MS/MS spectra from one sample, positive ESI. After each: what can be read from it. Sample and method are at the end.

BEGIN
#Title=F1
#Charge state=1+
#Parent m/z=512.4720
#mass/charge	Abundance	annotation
102.056	100	C4H8NO2+
103.059	6
219.101	2
237.112	12
311.263	3
466.465	3
477.360	3
494.462	7	C31H60NO3+ (loss of H2O)
512.474	34	C31H62NO4+ (precursor)
END
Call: The ion is C31H62NO4+. Estimated probability 0.98. Elutes at 22.1 min.

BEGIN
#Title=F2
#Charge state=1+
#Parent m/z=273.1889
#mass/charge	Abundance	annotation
109.065	18	C7H9O+ (loss of C11H16O)
157.104	20	C12H13+ (loss of C6H12O2)
161.098	23	C11H13O+ (loss of C7H12O)
175.114	16	C12H15O+ (loss of C6H10O)
203.110	81	C13H15O2+ (loss of C5H10)
213.167	56	C16H21+ (loss of C2H4O2)
217.125	20	C14H17O2+ (loss of C4H8)
231.178	61	C16H23O+ (loss of C2H2O)
232.182	16
273.189	100	C18H25O2+ (precursor)
END
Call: The ion is C18H25O2+. Estimated probability 1.00. Elutes at 14.4 min.

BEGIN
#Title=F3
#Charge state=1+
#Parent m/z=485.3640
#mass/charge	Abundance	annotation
102.091	10	C5H12NO+
117.091	2	C6H13O2+
184.172	17	C11H22NO+
185.177	2
302.200	4	C15H28NO5+ (loss of C11H21NO)
385.275	4
386.273	1	C24H36NO3+ (loss of C2H13NO3)
483.351	2
485.364	100	C26H49N2O6+ (precursor)
END
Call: Ion C26H49N2O6+, likely [M+H]+ of C26H48N2O6; structure open. Estimated probability 0.97. Elutes at 2.3 min.
Candidates for C26H48N2O6 [M+H]+, with the chance of each: CC1(C)CC(OC(=O)CCC(=O)OC2CC(C)(C)N(CCO)C(C)(C)C2)CC(C)(C)N1CCO: 0.49 | CCON1C(C)(C)CC(OC(=O)CCC(=O)OC2CC(C)(C)N(OCC)C(C)(C)C2)CC1(C)C: 0.05 | none of these: 0.46

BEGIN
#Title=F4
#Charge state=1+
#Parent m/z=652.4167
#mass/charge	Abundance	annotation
89.061	7	C4H9O2+
133.087	100	C6H13O3+
175.098	6	C8H15O4+
177.115	62	C8H17O4+
221.142	14	C10H21O5+
265.170	17
309.195	7	C14H29O7+
635.391	57	C28H59O15+ (loss of NH3)
636.398	15
652.419	18	C28H62NO15+ (precursor)
END
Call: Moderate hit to HO-PEG14-OH, O(CCO)CCOCCOCCOCCOCCOCCOCCOCCOCCOCCOCCOCCOCCO; C28H58O15 as [M+NH4]+. The formula is firmer than the structure. Elutes at 7.2 min.

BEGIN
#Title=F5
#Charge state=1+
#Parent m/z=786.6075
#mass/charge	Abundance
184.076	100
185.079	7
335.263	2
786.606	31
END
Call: The ion is C44H85NO8P+. Estimated probability 1.00. Elutes at 19.6 min.

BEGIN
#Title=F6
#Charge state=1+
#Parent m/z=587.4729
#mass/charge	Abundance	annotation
259.210	3	C18H27O+
277.219	5	C18H29O2+
311.259	5	C19H35O3+
333.248	2	C21H33O3+
495.424	4	C34H55O2+ (loss of C3H8O3)
496.427	2
513.429	2
569.462	9	C37H61O4+ (loss of H2O)
570.469	3
587.473	100	C37H63O5+ (precursor)
END
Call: Ion formula probably C37H63O5+. Estimated probability 0.60. Elutes at 22.7 min.

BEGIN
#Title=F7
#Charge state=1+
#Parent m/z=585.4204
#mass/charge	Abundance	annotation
133.102	17	C10H13+
147.118	16	C11H15+
171.104	13	C9H15O3+
257.194	13	C18H25O+
275.204	100	C18H27O2+
276.208	16
291.199	13	C18H27O3+
293.214	14	C18H29O3+
567.410	14	C36H55O5+ (loss of H2O)
585.422	18	C36H57O6+ (precursor)
END
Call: The ion is C36H57O6+. Estimated probability 0.95. Elutes at 17.5 min.

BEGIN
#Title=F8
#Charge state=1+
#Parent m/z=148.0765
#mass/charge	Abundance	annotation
103.055	100	C8H7+ (loss of CH3NO)
104.057	19
116.910	17
118.906	9
131.050	87	C9H7O+ (loss of NH3)
132.055	9
134.921	22
135.925	5
136.918	8
138.919	6
END
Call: The ion is C9H10NO+. Estimated probability 1.00. Elutes at 3.2 min.

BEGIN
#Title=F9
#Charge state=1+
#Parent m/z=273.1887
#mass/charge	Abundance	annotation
157.104	21	C12H13+ (loss of C6H12O2)
161.097	20	C11H13O+ (loss of C7H12O)
203.111	67	C13H15O2+ (loss of C5H10)
204.112	15
213.167	50	C16H21+ (loss of C2H4O2)
214.171	12
217.127	21
231.179	69	C16H23O+ (loss of C2H2O)
232.180	17
273.188	100	C18H25O2+ (precursor)
END
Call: The ion is C18H25O2+. Estimated probability 1.00. Elutes at 25.1 min.

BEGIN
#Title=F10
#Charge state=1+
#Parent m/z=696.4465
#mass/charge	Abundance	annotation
131.072	8
133.088	100	C6H13O3+
134.093	8
175.101	8
177.115	44	C8H17O4+
221.142	8
309.195	12	C14H29O7+
679.418	25
680.420	12
696.445	25	C30H66NO16+ (precursor)
END
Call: Level 3: related to the [M+NH4]+ ion of HO-PEG13-OH, OCCOCCOCCOCCOCCOCCOCCOCCOCCOCCOCCOCCOCCO, with +C4H8O2 (+88.0524 Da). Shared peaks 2, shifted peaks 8. So [M+NH4]+ of C30H62O16. The formula is firmer than the structure. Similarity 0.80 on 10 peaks. Elutes at 7.5 min.

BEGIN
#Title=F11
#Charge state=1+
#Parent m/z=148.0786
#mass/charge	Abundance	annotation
103.055	100	C8H7+ (loss of CH3NO)
104.058	15
105.070	10	C8H9+ (loss of HNCO)
116.910	10
118.907	7
131.050	55	C9H7O+ (loss of NH3)
132.053	14
134.922	12
135.923	5
136.918	14
END
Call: The ion is C9H10NO+. Estimated probability 1.00. Elutes at 3.5 min.

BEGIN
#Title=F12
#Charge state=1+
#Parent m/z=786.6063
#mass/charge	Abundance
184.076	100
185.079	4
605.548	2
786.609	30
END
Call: The ion is C44H85NO8P+. Estimated probability 0.93. Elutes at 19.2 min.

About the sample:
Sample origin: Desmonostoc sp.
MS platform: impact
Preparation in this study: Cyanobacterial extracts fractionated by activity-guided chromatography; bioactive fractions analysed by LC-HRMS/MS (Bruker impact QTOF) and GNPS dereplication.
Fraction: BB1
Strain: Cc2 (strain 142)
Study: Fractionation of strain 142 and 5
